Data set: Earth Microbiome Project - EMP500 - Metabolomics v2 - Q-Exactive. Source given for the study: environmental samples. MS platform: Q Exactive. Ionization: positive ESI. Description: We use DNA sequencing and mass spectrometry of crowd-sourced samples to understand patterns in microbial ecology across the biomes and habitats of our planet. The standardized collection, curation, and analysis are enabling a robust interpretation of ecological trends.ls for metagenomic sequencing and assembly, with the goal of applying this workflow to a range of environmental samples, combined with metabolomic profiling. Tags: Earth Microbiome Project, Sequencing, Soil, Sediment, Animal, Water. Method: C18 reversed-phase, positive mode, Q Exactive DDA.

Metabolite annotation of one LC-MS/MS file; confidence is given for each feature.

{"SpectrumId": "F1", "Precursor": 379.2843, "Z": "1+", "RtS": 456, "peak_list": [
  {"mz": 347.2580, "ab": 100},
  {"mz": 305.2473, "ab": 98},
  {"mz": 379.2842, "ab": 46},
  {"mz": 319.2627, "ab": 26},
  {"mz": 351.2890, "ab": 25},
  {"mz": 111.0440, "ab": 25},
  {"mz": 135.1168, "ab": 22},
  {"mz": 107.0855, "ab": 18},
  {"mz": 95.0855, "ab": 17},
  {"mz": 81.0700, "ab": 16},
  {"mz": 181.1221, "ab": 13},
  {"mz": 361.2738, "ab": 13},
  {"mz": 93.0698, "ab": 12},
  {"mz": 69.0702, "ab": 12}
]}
Ion formula C23H39O4+; adduct and structure open. Confidence 0.99.
Fragment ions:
- 379.2842: precursor
- 361.2738: C23H37O3+ (H2O lost)
- 351.2890: C22H39O3+ (CO lost)
- 347.2580: C22H35O3+ (CH4O lost)
- 319.2627: C21H35O2+ (C2H4O2 lost)
- 305.2473: C20H33O2+ (C3H6O2 lost)
- 181.1221: C11H17O2+
- 135.1168: C10H15+
- 111.0440: C6H7O2+
- 107.0855: C8H11+
- 95.0855: C7H11+
- 93.0698: C7H9+
- 81.0700: C6H9+
- 69.0702: C5H9+

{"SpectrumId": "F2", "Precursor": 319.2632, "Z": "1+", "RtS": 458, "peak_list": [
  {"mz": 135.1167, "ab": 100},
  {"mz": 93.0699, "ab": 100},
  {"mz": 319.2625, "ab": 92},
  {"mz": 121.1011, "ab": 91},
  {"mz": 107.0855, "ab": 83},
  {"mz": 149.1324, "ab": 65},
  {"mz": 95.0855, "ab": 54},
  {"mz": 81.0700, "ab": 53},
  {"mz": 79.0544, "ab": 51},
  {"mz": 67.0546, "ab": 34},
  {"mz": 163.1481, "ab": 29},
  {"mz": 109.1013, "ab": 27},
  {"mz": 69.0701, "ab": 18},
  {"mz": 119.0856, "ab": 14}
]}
Ion formula C21H35O2+; adduct and structure open. Confidence 1.00.
Fragment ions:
- 319.2625: precursor
- 163.1481: C12H19+
- 149.1324: C11H17+
- 135.1167: C10H15+
- 121.1011: C9H13+
- 119.0856: C9H11+
- 109.1013: C8H13+
- 107.0855: C8H11+
- 95.0855: C7H11+
- 93.0699: C7H9+
- 81.0700: C6H9+
- 79.0544: C6H7+
- 69.0701: C5H9+
- 67.0546: C5H7+

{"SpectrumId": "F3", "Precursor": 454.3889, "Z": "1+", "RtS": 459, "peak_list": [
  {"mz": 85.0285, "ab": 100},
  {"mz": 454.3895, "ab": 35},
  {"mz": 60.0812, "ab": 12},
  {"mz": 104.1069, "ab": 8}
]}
Ion formula C27H52NO4+; adduct and structure open. Class: Fatty Acyls. Confidence 0.96.
Fragment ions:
- 454.3895: precursor
- 104.1069: C5H14NO+
- 85.0285: C4H5O2+
- 60.0812: C3H10N+

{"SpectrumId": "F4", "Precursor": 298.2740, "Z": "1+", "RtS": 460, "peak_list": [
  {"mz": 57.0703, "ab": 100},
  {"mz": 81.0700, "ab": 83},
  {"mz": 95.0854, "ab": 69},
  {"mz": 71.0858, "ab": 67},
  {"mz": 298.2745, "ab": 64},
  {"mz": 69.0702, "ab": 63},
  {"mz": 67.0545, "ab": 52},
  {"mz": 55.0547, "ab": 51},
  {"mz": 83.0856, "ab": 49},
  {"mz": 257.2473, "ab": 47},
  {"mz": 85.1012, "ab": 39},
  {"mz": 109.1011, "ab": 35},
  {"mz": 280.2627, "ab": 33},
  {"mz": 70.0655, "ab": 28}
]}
Ion formula C18H36NO2+; adduct and structure open. Confidence 1.00.
Fragment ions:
- 298.2745: precursor
- 280.2627: C18H34NO+ (H2O lost)
- 257.2473: C16H33O2+ (C2H3N lost)
- 109.1011: C8H13+
- 95.0854: C7H11+
- 85.1012: C6H13+
- 83.0856: C6H11+
- 81.0700: C6H9+
- 71.0858: C5H11+
- 69.0702: C5H9+
- 67.0545: C5H7+
- 57.0703: C4H9+
- 55.0547: C4H7+

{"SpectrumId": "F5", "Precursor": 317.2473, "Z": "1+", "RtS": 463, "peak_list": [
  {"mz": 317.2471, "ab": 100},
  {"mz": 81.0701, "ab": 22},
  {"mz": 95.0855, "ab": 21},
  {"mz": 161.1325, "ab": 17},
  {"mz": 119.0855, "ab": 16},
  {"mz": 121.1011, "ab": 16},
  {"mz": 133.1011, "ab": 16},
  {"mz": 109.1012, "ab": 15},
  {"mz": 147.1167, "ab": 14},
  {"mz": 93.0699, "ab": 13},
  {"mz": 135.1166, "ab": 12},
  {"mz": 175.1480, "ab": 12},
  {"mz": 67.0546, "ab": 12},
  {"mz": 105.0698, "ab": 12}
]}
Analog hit: FA 22:5 | [M+H]+ | delta -14.0157 | -CH2. That gives C21H32O2 ([M+H]+). Suggests one CH2 fewer (demethylated form or lower homolog). The formula is firmer than the structure.
Fragment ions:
- 317.2471: precursor
- 175.1480: C13H19+
- 161.1325: C12H17+
- 147.1167: C11H15+
- 135.1166: C10H15+
- 133.1011: C10H13+
- 121.1011: C9H13+
- 119.0855: C9H11+
- 109.1012: C8H13+
- 105.0698: C8H9+
- 95.0855: C7H11+
- 93.0699: C7H9+
- 81.0701: C6H9+
- 67.0546: C5H7+

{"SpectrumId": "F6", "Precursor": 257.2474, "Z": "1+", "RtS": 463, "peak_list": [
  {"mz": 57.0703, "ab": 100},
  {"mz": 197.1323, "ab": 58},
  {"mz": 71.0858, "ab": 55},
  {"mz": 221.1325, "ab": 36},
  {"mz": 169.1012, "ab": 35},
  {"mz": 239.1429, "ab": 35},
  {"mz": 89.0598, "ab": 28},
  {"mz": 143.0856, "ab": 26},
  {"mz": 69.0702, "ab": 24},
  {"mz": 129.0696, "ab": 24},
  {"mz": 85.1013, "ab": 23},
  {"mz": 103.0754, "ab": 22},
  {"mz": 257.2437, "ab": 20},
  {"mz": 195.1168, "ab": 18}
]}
Ion formula C16H33O2+; adduct and structure open. Confidence 0.99.
Fragment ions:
- 103.0754: C5H11O2+
- 85.1013: C6H13+
- 71.0858: C5H11+
- 69.0702: C5H9+
- 57.0703: C4H9+

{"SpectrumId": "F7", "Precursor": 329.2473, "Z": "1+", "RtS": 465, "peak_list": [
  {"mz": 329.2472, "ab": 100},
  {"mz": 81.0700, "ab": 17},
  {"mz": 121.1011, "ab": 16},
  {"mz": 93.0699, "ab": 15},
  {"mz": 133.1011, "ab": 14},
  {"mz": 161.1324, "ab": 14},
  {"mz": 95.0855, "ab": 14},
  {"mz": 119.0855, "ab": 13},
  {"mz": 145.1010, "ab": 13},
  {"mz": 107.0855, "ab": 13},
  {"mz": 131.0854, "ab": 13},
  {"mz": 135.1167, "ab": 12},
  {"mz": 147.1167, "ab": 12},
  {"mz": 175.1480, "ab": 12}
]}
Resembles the [M+H-H2O]+ spectrum of FA 20:4;O (m/z 303.2319); the precursor differs by +C2H2. That gives C22H33O2+. Suggests C2H2 more (two carbons and a double bond). Treat the relationship as a lead only.
Fragment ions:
- 329.2472: precursor
- 175.1480: C13H19+
- 161.1324: C12H17+
- 147.1167: C11H15+
- 145.1010: C11H13+
- 135.1167: C10H15+
- 133.1011: C10H13+
- 131.0854: C10H11+
- 121.1011: C9H13+
- 119.0855: C9H11+
- 107.0855: C8H11+
- 95.0855: C7H11+
- 93.0699: C7H9+
- 81.0700: C6H9+

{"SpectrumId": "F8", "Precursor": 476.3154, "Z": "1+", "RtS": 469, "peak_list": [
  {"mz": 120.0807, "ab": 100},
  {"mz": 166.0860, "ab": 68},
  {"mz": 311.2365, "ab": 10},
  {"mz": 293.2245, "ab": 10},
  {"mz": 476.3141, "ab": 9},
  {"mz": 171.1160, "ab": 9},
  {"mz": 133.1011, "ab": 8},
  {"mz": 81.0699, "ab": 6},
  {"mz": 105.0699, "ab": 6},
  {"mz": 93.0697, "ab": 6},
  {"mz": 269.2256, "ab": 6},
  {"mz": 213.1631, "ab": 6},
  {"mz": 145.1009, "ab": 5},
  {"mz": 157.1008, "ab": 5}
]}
Tentative: FA 22:6 amide of phenylalanine (C31H41NO3, [M+H]+). (N-acyl amide).
Fragment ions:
- 476.3141: precursor
- 311.2365: C22H31O+
- 213.1631: C16H21+
- 171.1160: C13H15+
- 166.0860: C9H12NO2+
- 157.1008: C12H13+
- 145.1009: C11H13+
- 133.1011: C10H13+
- 120.0807: C8H10N+
- 105.0699: C8H9+
- 93.0697: C7H9+
- 81.0699: C6H9+
